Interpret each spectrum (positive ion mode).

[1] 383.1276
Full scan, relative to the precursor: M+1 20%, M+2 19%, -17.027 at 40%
# Weak, up to 10%
69.034, 85.029 [C4H5O2+], 97.029, 127.039, 145.050, 171.068, 187.087, 207.029
# Strong, over 30%
160.076 [C10H10NO+], 204.048 [C11H10NOS+], 221.075 [C11H13N2OS+]
Ion C17H23N2O6S+, likely [M+H]+ of C17H22N2O6S; structure open. Confidence 0.96. It comes off at 6.0 min. CE 30.

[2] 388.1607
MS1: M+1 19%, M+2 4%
# Weak, up to 10%
147.029 [C5H7O5+], 189.040 [C7H9O6+], 191.035 [C10H7O4+], 213.058
# Medium, 10 to 30%
69.034 [C4H5O+], 81.034 [C5H5O+], 87.008 [C3H3O3+], 99.044 [C5H7O2+], 105.070 [C8H9+], 109.029 [C6H5O2+], 159.029 [C6H7O5+], 249.061 [C9H13O8+]
# Strong, over 30%
85.029 [C4H5O2+], 97.029 [C5H5O2+], 105.018 [C3H5O4+], 127.039 [C6H7O3+], 145.050 [C6H9O4+], 231.050 [C9H11O7+]
Ion C17H26NO9+, likely [M+NH4]+ of C17H22O9; structure open. Class: Organooxygen compounds. Confidence 0.99. It comes off at 6.0 min. CE 30.
Structure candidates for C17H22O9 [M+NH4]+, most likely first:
- O=C(O)CC(=O)OCC1OC(OCCc2ccccc2)C(O)C(O)C1O (in silico), p=15%
- not listed, p=85%

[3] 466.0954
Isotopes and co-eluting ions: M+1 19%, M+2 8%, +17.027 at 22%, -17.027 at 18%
# Weak, up to 10%
85.029 [C4H5O2+], 127.039, 145.049, 160.076, 162.037, 165.128, 174.037 [C10H8NS+], 183.138, 189.048, 190.057, 201.149, 369.113
# Strong, over 30%
130.065 [C9H8N+], 207.059 [C10H11N2OS+]
Ion C16H24N3O9S2+, likely [M+NH4]+ of C16H20N2O9S2; structure open. Class: Organooxygen compounds. Confidence 0.95. It comes off at 6.0 min. CE 30.
Structure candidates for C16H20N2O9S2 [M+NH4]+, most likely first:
- Indolylmethyl glucosinolate, O=S(=O)(O)ON=C(Cc1c[nH]c2ccccc12)SC1OC(CO)C(O)C(O)C1O, p=30%
- O=S(=O)(O)ON=C(Cc1cc2ccccc2[nH]1)SC1OC(CO)C(O)C(O)C1O, p=5%
- not listed, p=65%

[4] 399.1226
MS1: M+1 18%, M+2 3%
# Weak, up to 10%
85.029 [C4H5O2+], 127.039, 132.081, 147.068, 186.079, 203.040, 204.049 [C11H10NOS+], 220.068
# Strong, over 30%
160.076 [C10H10NO+], 237.069 [C11H13N2O2S+]
Ion C17H23N2O7S+, likely [M+H]+ of C17H22N2O7S; structure open. Confidence 0.99. It comes off at 6.0 min. CE 30.
Structure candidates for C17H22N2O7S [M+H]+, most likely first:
- COc1cccc2[nH]cc(CC(=NO)SC3OC(CO)C(O)C(O)C3O)c12, p=49%
- not listed, p=51%

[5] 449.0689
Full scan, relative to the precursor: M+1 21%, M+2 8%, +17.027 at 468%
# Weak, up to 10%
71.990 [C2H2NS+], 97.029 [C5H5O2+], 109.028, 127.039 [C6H7O3+], 145.050 [C6H9O4+], 156.068, 162.037 [C9H8NS+], 173.030 [C3H9O8+], 189.048 [C10H9N2S+], 190.056, 213.032, 237.113, 287.054, 303.050
# Medium, 10 to 30%
85.029 [C4H5O2+], 174.037 [C10H8NS+]
# Strong, over 30%
130.065 [C9H8N+ indolylmethyl (quinolinium)], 207.059 [C10H11N2OS+]
C16H20N2O9S2, seen as [M+H]+. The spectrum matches Indolylmethyl glucosinolate, O=S(=O)(O)ON=C(Cc1c[nH]c2ccccc12)SC1OC(CO)C(O)C(O)C1O (MSI level 2). It comes off at 6.0 min. CE 30.

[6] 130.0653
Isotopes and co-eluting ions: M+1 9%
# Weak, up to 10%
84.045, 103.055 [C8H7+]
# Strong, over 30%
130.065 [C9H8N+ precursor]
Ion formula C9H8N+; adduct and structure open. Confidence 0.99. It comes off at 6.0 min. CE 30.

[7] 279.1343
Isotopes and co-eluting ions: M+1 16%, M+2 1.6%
# Weak, up to 10%
115.087, 173.023, 244.097 [C14H14NO3+], 261.124 [C14H17N2O3+]
# Medium, 10 to 30%
72.081 [C4H10N+], 89.107 [C4H13N2+], 262.108 [C14H16NO4+]
# Strong, over 30%
191.034 [C10H7O4+], 279.134 [C14H19N2O4+ precursor]
Ion C14H19N2O4+, likely [M+H]+ of C14H18N2O4; structure open. Class: Cinnamic acids and derivatives. Confidence 0.99. It comes off at 6.0 min. CE 30.
Structure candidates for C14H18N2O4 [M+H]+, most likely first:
- NCCCCNC(=O)C=Cc1ccc(O)c(C(=O)O)c1 (in silico), p=12%
- not listed, p=88%

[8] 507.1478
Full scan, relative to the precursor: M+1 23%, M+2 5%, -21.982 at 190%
# Weak, up to 10%
167.031, 185.042, 213.123, 227.053 [C8H12NaO6+], 271.043 [C9H12NaO8+], 287.090, 403.137, 421.147 [C19H26NaO9+]
# Strong, over 30%
259.094 [C13H16NaO4+], 463.158 [C21H28NaO10+], 507.148 [C22H28NaO12+ precursor]
Ion C22H28NaO12+, likely [M+Na]+ of C22H28O12; structure open. Confidence 0.99. It comes off at 6.1 min. CE 30.

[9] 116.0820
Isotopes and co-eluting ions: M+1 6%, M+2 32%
# Weak, up to 10%
56.050 [C3H6N+], 57.034 [C3H5O+], 57.045 [C2H5N2+], 70.065, 74.060 [C3H8NO+], 99.056 [C4H7N2O+]
# Medium, 10 to 30%
60.056, 72.056
# Strong, over 30%
98.071 [C4H8N3+], 116.082 [C4H10N3O+ precursor]
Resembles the [M+H]+ spectrum of 3-Guanidinopropionic acid (N=C(N)NCCC(=O)O, m/z 132.0768); the precursor differs by -O. That gives C4H9N3O ([M+H]+). The link is tentative. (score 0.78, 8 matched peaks). It comes off at 6.1 min. CE 30.

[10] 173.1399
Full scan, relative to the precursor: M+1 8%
# Weak, up to 10%
72.044, 72.081, 131.118 [C6H15N2O+]
# Medium, 10 to 30%
113.107 [C6H13N2+], 115.087 [C5H11N2O+]
# Strong, over 30%
114.091 [C6H12NO+], 156.113 [C7H14N3O+], 173.140 [C7H17N4O+ precursor]
Putatively Acetylagmatine (C7H16N4O, [M+H]+): CC(=O)NCCCCN=C(N)N. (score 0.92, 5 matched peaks). It comes off at 6.1 min. CE 30.

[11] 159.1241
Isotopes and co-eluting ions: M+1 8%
# Weak, up to 10%
53.039, 54.042, 58.029 [C2H4NO+], 60.056, 72.081 [C4H10N+], 95.049, 96.053, 97.076, 106.048, 114.103 [C5H12N3+], 115.087 [C5H11N2O+], 117.102 [C5H13N2O+], 131.129, 142.004
# Medium, 10 to 30%
99.092 [C5H11N2+]
# Strong, over 30%
100.076 [C5H10NO+], 142.098 [C6H12N3O+], 159.124 [C6H15N4O+ precursor]
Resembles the [M+H]+ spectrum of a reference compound (CCCC(=O)NCCCCN=C(N)N, m/z 201.1710); the precursor differs by -C3H6. That gives C6H14N4O ([M+H]+). Treat the relationship as a lead only. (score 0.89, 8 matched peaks). It comes off at 6.2 min. CE 30.

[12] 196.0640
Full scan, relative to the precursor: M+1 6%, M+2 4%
# Weak, up to 10%
70.065 [C4H8N+], 100.076 [C5H10NO+ methylene-morpholinium], 108.011 [C2H6NO2S+], 114.091 [C6H12NO+], 152.038 [C4H10NO3S+]
# Strong, over 30%
196.064 [C6H14NO4S+ precursor]
Putatively MES (C6H13NO4S, [M+H]+): O=S(=O)(O)CCN1CCOCC1. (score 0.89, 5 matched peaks). It comes off at 6.2 min. CE 30.

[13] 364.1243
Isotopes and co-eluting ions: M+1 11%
# Weak, up to 10%
53.039, 85.028, 97.029, 99.044, 105.018, 127.039 [C6H7O3+], 145.050, 231.051
# Strong, over 30%
81.034 [C5H5O+]
Ion formula C14H22NO10+; adduct and structure open. Class: Organooxygen compounds. Confidence 0.98. It comes off at 6.3 min. CE 30.

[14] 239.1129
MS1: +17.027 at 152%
# Weak, up to 10%
57.034, 59.049, 61.029 [C2H5O2+], 69.034 [C4H5O+], 71.049, 73.029, 81.034, 87.044, 91.039 [C3H7O3+], 99.044 [C5H7O2+], 109.028 [C6H5O2+], 115.039, 163.060 [C6H11O5+], 196.064
# Medium, 10 to 30%
97.029 [C5H5O2+], 127.039 [C6H7O3+]
# Strong, over 30%
85.028 [C4H5O2+], 145.050 [C6H9O4+]
Ion C9H19O7+, likely [M+H]+ of C9H18O7; structure open. Class: Organooxygen compounds. Confidence 0.99. It comes off at 6.3 min. CE 30.

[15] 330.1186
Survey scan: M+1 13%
# Strong, over 30%
150.055 [C8H8NO2+], 168.066 [C8H10NO3+]
Ion C14H20NO8+, likely [M+H]+ of C14H19NO8; structure open. Confidence 0.96. It comes off at 6.3 min. CE 30.

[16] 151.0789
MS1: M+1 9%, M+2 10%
# Weak, up to 10%
65.006, 67.055, 95.068, 123.064
# Medium, 10 to 30%
87.081 [C5H11O+], 133.068 [C6H13OS+], 151.079 [C6H15O2S+ precursor]
# Strong, over 30%
69.070 [C5H9+]
Ion formula C6H15O2S+; adduct and structure open. Confidence 1.00. It comes off at 6.3 min. CE 30.

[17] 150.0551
# Weak, up to 10%
53.039, 65.039, 67.054 [C5H7+], 79.054, 106.065 [C7H8N+]
# Medium, 10 to 30%
94.065 [C6H8N+], 122.060 [C7H8NO+]
# Strong, over 30%
150.055 [C8H8NO2+ precursor]
Ion formula C8H8NO2+; adduct and structure open. Class: Pyridines and derivatives. Confidence 1.00. It comes off at 6.3 min. CE 30.

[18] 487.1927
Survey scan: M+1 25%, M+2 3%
# Weak, up to 10%
85.029 [C4H5O2+], 97.028, 118.065, 127.039, 145.050, 158.061, 160.075, 172.076 [C11H10NO+], 184.076, 196.076, 198.092, 214.086, 226.086 [C14H12NO2+], 290.102
# Strong, over 30%
130.065 [C9H8N+], 244.097 [C14H14NO3+], 262.108 [C14H16NO4+], 308.113 [C15H18NO6+]
Ion formula C21H31N2O11+; adduct and structure open. Confidence 1.00. It comes off at 6.3 min. CE 30.

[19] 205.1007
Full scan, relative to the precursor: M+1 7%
# Weak, up to 10%
55.055, 56.050, 82.065 [C5H8N+], 87.026 [C4H7S+], 102.037, 103.058 [C5H11S+], 111.092 [C6H11N2+], 139.087, 157.097 [C7H13N2O2+], 159.095
# Medium, 10 to 30%
130.069 [C6H12NS+], 188.074 [C8H14NO2S+]
# Strong, over 30%
76.039 [C2H6NO2+], 131.053 [C6H11OS+], 205.101 [C8H17N2O2S+ precursor]
Ion formula C8H17N2O2S+; adduct and structure open. Class: Carboxylic acids and derivatives. Confidence 0.99. It comes off at 6.3 min. CE 30.

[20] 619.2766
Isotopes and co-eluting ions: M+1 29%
# Weak, up to 10%
148.076 [C9H10NO+], 166.087 [C9H12NO2+], 357.145 [C19H21N2O5+]
# Medium, 10 to 30%
140.071 [C7H10NO2+], 164.071 [C9H10NO2+], 287.139 [C16H19N2O3+], 297.123 [C17H17N2O3+], 312.147 [C18H20N2O3+•], 338.126 [C19H18N2O4+•], 478.197 [C26H28N3O6+], 575.287 [C32H39N4O6+]
# Strong, over 30%
311.139 [C18H19N2O3+], 313.155 [C18H21N2O3+], 337.118 [C19H17N2O4+], 339.134 [C19H19N2O4+], 452.218 [C25H30N3O5+], 460.187 [C26H26N3O5+], 601.266 [C33H37N4O7+]
Ion C33H39N4O8+, likely [M+H]+ of C33H38N4O8; structure open. Class: Tetrapyrroles and derivatives. Confidence 0.98. It comes off at 6.4 min. CE 30.
Structure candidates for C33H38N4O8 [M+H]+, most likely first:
- C=CC1=C(C)C(Cc2[nH]c(C3c4[nH]c(CC5NC(=O)C(C)=C5CCO)c(C)c4C(=O)C3C(=O)O)c(CCC(=O)O)c2C)NC1=O (in silico), p=17%
- not listed, p=83%

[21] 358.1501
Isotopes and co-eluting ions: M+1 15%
# Weak, up to 10%
119.086, 121.065, 123.081, 133.065 [C9H9O+], 143.086, 151.078, 151.112, 175.039 [C10H7O3+], 207.101 [C12H15O3+]
# Medium, 10 to 30%
71.049 [C4H7O+], 105.070 [C8H9+], 133.101 [C10H13+], 163.112 [C11H15O+], 189.091 [C12H13O2+], 207.066 [C11H11O4+]
# Strong, over 30%
99.044 [C5H7O2+], 161.096 [C11H13O+], 179.107 [C11H15O2+]
Ion C16H24NO8+, likely [M+NH4]+ of C16H20O8; structure open. Confidence 0.98. It comes off at 6.4 min. CE 30.

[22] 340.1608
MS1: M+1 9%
# Weak, up to 10%
73.029 [C3H5O2+], 81.034 [C5H5O+], 145.097, 147.029 [C5H7O5+], 189.040, 294.116
# Medium, 10 to 30%
69.034 [C4H5O+], 87.008 [C3H3O3+], 97.029 [C5H5O2+], 99.044 [C5H7O2+], 109.029 [C6H5O2+], 159.029 [C6H7O5+], 231.050, 249.061
# Strong, over 30%
85.029 [C4H5O2+], 105.018 [C3H5O4+], 127.039 [C6H7O3+], 145.050 [C6H9O4+]
Ion C13H26NO9+, likely [M+NH4]+ of C13H22O9; structure open. Confidence 0.99. It comes off at 6.4 min. CE 30.
Structure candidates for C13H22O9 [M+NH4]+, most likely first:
- CCCCOC1OC(COC(=O)CC(=O)O)C(O)C(O)C1O (in silico), p=11%
- CC(C)COC1OC(COC(=O)CC(=O)O)C(O)C(O)C1O (in silico), p=3%
- not listed, p=86%

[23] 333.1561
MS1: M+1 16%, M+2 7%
# Weak, up to 10%
101.071 [C4H9N2O+], 102.055, 147.077 [C5H11N2O3+], 151.050, 187.087 [C11H11N2O+], 188.071, 204.113 [C11H14N3O+], 226.087, 243.113 [C14H15N2O2+], 271.108 [C15H15N2O3+], 288.135, 297.043
# Medium, 10 to 30%
84.044 [C4H6NO+], 205.097 [C11H13N2O2+], 316.129 [C16H18N3O4+]
# Strong, over 30%
130.050 [C5H8NO3+], 160.076 [C10H10NO+], 333.156 [C16H21N4O4+ precursor]
Ion C16H21N4O4+, likely [M+H]+ of C16H20N4O4; structure open. Class: Carboxylic acids and derivatives. Confidence 0.86. It comes off at 6.5 min. CE 30.

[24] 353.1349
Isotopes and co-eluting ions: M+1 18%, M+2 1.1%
# Weak, up to 10%
119.049 [C8H7O+], 129.066 [C5H9N2O2+], 130.050, 147.044 [C9H7O2+], 147.076
# Strong, over 30%
175.039 [C10H7O3+], 207.065 [C11H11O4+]
Ion C16H21N2O7+, likely [M+H]+ of C16H20N2O7; structure open. Class: Carboxylic acids and derivatives. Confidence 1.00. It comes off at 6.5 min. CE 30.
Structure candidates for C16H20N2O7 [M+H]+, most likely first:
- COc1cc(C=CC(=O)NC(CCC(N)=O)C(=O)O)cc(OC)c1O (in silico), p=22%
- not listed, p=78%

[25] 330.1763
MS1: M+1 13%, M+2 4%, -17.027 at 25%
# Weak, up to 10%
85.028, 107.070, 133.086 [C6H13O3+], 145.049, 150.055 [C8H8NO2+], 168.066 [C8H10NO3+], 213.843
# Strong, over 30%
89.060 [C4H9O2+], 151.097 [C6H15O4+]
Ion formula C12H28NO9+; adduct and structure open. Class: Organooxygen compounds. Confidence 0.99. It comes off at 6.5 min. CE 30.

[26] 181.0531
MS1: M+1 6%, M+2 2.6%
# Weak, up to 10%
53.039 [C4H5+], 55.055, 57.034, 65.006, 93.070, 99.044 [C5H7O2+], 117.055 [C5H9O3+], 121.032 [C4H9O2S+], 121.065, 149.060, 181.053 [C6H13O4S+ precursor]
# Medium, 10 to 30%
145.032 [C6H9O2S+], 163.043 [C6H11O3S+]
# Strong, over 30%
81.034 [C5H5O+]
Ion C6H13O4S+, likely [M+H]+ of C6H12O4S; structure open. Confidence 0.91. It comes off at 6.5 min. CE 30.
Structure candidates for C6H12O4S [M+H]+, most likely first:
- C[S+]([O-])CCC(O)CC(=O)O (in silico), p=22%
- 4-hydroxy-5-methylsulfinylpentanoic acid, CS(=O)CC(O)CCC(=O)O, p=3%
- not listed, p=75%

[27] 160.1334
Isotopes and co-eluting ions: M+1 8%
# Weak, up to 10%
53.039 [C4H5+], 55.055 [C4H7+], 67.054 [C5H7+], 69.070 [C5H9+], 70.065 [C4H8N+], 83.049 [C5H7O+], 95.049, 96.081 [C6H10N+], 100.076 [C5H10NO+], 105.045, 114.055, 117.057, 142.996, 145.052
# Medium, 10 to 30%
60.081 [C3H10N+], 101.060 [C5H9O2+], 114.092 [C6H12NO+]
# Strong, over 30%
160.133 [C8H18NO2+ precursor]
Ion formula C8H18NO2+; adduct and structure open. Confidence 1.00. It comes off at 6.5 min. CE 30.

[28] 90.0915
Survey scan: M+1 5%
# Weak, up to 10%
53.039, 72.081 [C4H10N+], 90.092 [C4H12NO+ precursor]
# Strong, over 30%
55.055 [C4H7+], 73.065 [C4H9O+]
Ion formula C4H12NO+; adduct and structure open. Confidence 1.00. It comes off at 6.6 min. CE 30.
Structure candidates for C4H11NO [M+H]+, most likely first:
- 4-Amino-1-butanol, NCCCCO, p=12%
- not listed, p=88%

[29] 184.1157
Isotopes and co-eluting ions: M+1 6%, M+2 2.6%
# Weak, up to 10%
55.055, 67.054, 75.026, 79.054, 80.050, 82.065, 91.054 [C7H7+], 93.070 [C7H9+], 94.065 [C6H8N+], 108.081 [C7H10N+], 109.101, 119.086 [C9H11+]
# Medium, 10 to 30%
95.086 [C7H11+]
# Strong, over 30%
61.011 [C2H5S+], 134.097 [C9H12N+], 136.112 [C9H14N+], 184.116 [C10H18NS+ precursor]
Ion formula C10H18NS+; adduct and structure open. Confidence 0.94. It comes off at 6.6 min. CE 30.

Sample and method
Sample origin: Arabidopsis thaliana
MS platform: Thermo Q Exactive HF hybrid Orbitrap
Run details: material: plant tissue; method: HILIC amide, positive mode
Dataset: Arabidopsis Nit1 knockout metabolomics
Repository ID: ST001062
